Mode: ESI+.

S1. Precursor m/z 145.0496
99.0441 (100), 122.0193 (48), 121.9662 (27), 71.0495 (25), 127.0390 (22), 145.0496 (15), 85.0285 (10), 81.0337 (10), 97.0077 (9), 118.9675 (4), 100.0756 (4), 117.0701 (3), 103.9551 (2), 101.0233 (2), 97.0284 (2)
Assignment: The ion is C6H9O4+. Confidence 1.00. RT = 5.4 min.
Fragment ions: m/z 71.0495 C4H7O+ | m/z 81.0337 C5H5O+ | m/z 85.0285 C4H5O2+ | m/z 99.0441 C5H7O2+ | m/z 127.0390 C6H7O3+ | m/z 145.0496 C6H9O4+ (precursor)

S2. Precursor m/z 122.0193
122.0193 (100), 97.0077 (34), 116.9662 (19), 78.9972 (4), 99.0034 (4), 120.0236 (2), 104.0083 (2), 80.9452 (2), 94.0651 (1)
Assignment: Unassigned. RT = 5.4 min

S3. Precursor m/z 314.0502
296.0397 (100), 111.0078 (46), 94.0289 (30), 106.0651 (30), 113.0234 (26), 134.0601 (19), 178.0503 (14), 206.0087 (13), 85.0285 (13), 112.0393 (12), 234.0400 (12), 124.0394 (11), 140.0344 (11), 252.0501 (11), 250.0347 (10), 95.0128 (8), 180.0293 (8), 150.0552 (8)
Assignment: Ion formula probably C12H12NO9+. This ion alone may not settle the call. Confidence 0.89. RT = 5.4 min.
Fragment ions: m/z 85.0285 C4H5O2+ | m/z 94.0289 C5H4NO+ | m/z 95.0128 C5H3O2+ | m/z 106.0651 C7H8N+ | m/z 111.0078 C5H3O3+ | m/z 112.0393 C5H6NO2+ | m/z 113.0234 C5H5O3+ | m/z 124.0394 C6H6NO2+ | m/z 134.0601 C8H8NO+ | m/z 140.0344 C6H6NO3+ | m/z 150.0552 C8H8NO2+ | m/z 178.0503 C9H8NO3+ | m/z 180.0293 C8H6NO4+ | m/z 234.0400 C11H8NO5+ | m/z 250.0347 C11H8NO6+ | m/z 252.0501 C11H10NO6+ | m/z 296.0397 C12H10NO8+

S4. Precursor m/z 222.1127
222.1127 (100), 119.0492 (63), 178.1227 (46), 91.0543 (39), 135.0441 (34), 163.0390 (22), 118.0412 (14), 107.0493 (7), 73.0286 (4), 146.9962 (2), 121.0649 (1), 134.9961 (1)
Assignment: The ion is C12H16NO3+. Confidence 1.00. RT = 5.4 min.
Fragment ions: m/z 73.0286 C3H5O2+ | m/z 91.0543 C7H7+ | m/z 107.0493 C7H7O+ | m/z 118.0412 C8H6O+• | m/z 119.0492 C8H7O+ | m/z 135.0441 C8H7O2+ | m/z 163.0390 C9H7O3+ | m/z 178.1227 C11H16NO+ | m/z 222.1127 C12H16NO3+ (precursor)

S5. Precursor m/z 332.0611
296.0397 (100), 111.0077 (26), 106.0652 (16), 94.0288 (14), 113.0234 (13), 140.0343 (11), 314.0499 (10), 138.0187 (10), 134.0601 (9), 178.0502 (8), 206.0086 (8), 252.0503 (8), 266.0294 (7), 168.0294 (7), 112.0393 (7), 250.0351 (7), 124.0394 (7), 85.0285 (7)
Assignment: The ion is C12H14NO10+. Confidence 0.92. RT = 5.4 min.
Fragment ions: m/z 85.0285 C4H5O2+ | m/z 94.0288 C5H4NO+ | m/z 106.0652 C7H8N+ | m/z 111.0077 C5H3O3+ | m/z 112.0393 C5H6NO2+ | m/z 113.0234 C5H5O3+ | m/z 124.0394 C6H6NO2+ | m/z 134.0601 C8H8NO+ | m/z 138.0187 C6H4NO3+ | m/z 140.0343 C6H6NO3+ | m/z 168.0294 C7H6NO4+ | m/z 178.0502 C9H8NO3+ | m/z 250.0351 C11H8NO6+ | m/z 252.0503 C11H10NO6+ | m/z 266.0294 C11H8NO7+ | m/z 296.0397 C12H10NO8+ | m/z 314.0499 C12H12NO9+

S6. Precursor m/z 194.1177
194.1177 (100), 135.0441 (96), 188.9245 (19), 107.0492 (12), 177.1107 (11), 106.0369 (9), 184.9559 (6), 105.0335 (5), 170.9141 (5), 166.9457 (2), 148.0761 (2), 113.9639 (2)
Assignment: The ion is C11H16NO2+. Confidence 0.98. RT = 5.4 min.
Fragment ions: m/z 105.0335 C7H5O+ | m/z 107.0492 C7H7O+ | m/z 135.0441 C8H7O2+ | m/z 194.1177 C11H16NO2+ (precursor)

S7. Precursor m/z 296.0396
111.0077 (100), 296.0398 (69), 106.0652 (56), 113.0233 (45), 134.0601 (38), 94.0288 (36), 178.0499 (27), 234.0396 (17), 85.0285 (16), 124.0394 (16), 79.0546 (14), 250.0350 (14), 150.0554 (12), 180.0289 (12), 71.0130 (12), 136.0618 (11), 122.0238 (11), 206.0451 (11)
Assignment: Formula only (level 4): ion C12H10NO8+; adduct uncertain. May be an in-source fragment of S3. RT = 5.4 min.
Fragment ions: m/z 71.0130 C3H3O2+ | m/z 79.0546 C6H7+ | m/z 85.0285 C4H5O2+ | m/z 94.0288 C5H4NO+ | m/z 111.0077 C5H3O3+ | m/z 113.0233 C5H5O3+ | m/z 122.0238 C6H4NO2+ | m/z 124.0394 C6H6NO2+ | m/z 134.0601 C8H8NO+ | m/z 150.0554 C8H8NO2+ | m/z 178.0499 C9H8NO3+ | m/z 180.0289 C8H6NO4+ | m/z 206.0451 C10H8NO4+ | m/z 234.0396 C11H8NO5+ | m/z 250.0350 C11H8NO6+ | m/z 296.0398 C12H10NO8+ (precursor)

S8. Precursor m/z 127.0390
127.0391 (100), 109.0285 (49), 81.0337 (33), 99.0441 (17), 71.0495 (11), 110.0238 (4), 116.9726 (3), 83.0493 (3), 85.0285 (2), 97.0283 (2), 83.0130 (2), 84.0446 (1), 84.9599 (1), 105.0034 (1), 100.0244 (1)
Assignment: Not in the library, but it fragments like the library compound (Cc1cc(O)c(C)o1) offset by +13.9793 = +O -H2. Likely C6H6O3, observed as [M+H]+. Reads as CH2 oxidized to a carbonyl. The link is tentative. RT = 5.5 min.
Fragment ions: m/z 71.0495 C4H7O+ | m/z 81.0337 C5H5O+ | m/z 83.0130 C4H3O2+ | m/z 85.0285 C4H5O2+ | m/z 99.0441 C5H7O2+ | m/z 109.0285 C6H5O2+ | m/z 127.0391 C6H7O3+ (precursor)

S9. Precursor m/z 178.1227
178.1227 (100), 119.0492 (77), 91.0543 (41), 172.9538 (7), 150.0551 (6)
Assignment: The ion is C11H16NO+. Confidence 1.00. RT = 5.5 min.
Fragment ions: m/z 91.0543 C7H7+ | m/z 119.0492 C8H7O+ | m/z 178.1227 C11H16NO+ (precursor)
Candidates for C11H16NO [M]+, with the chance of each: [(E)-2-(4-hydroxyphenyl)ethenyl]-trimethylazanium, C[N+](C)(C)C=Cc1ccc(O)cc1 0.12 | trimethyl(phenacyl)azanium, C[N+](C)(C)CC(=O)c1ccccc1 0.10 | trimethyl-(4-methylbenzoyl)azanium, Cc1ccc(C(=O)[N+](C)(C)C)cc1 0.06 | (2-formylphenyl)methyl-trimethylazanium, C[N+](C)(C)Cc1ccccc1C=O 0.05 | none of these 0.67

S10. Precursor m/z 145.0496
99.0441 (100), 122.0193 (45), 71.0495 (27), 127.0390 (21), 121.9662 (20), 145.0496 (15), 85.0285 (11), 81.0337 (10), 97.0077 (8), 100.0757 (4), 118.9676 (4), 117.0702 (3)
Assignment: The ion is C6H9O4+. Confidence 1.00. RT = 5.5 min.
Fragment ions: m/z 71.0495 C4H7O+ | m/z 81.0337 C5H5O+ | m/z 85.0285 C4H5O2+ | m/z 99.0441 C5H7O2+ | m/z 127.0390 C6H7O3+ | m/z 145.0496 C6H9O4+ (precursor)

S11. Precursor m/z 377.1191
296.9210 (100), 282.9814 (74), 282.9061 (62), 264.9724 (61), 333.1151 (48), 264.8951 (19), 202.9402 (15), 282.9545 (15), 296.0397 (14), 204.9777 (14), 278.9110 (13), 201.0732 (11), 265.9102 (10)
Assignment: Not annotated. RT = 5.5 min

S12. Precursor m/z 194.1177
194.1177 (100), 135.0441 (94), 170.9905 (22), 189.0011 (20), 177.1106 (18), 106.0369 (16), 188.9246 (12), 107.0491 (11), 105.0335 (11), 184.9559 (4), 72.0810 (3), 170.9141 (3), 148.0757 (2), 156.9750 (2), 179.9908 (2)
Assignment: The ion is C11H16NO2+. Confidence 0.97. RT = 5.6 min.
Fragment ions: m/z 105.0335 C7H5O+ | m/z 107.0491 C7H7O+ | m/z 135.0441 C8H7O2+ | m/z 194.1177 C11H16NO2+ (precursor)

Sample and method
Organism: Solanum lycopersicum
Mass spectrometer: Q Exactive
Sample: extract: methanol-water (1:1); time: 1 days post planting; material: Seedling; method: Scherzo column, positive ESI, Q Exactive
Data set: Tomato Endophyte Positive Mode
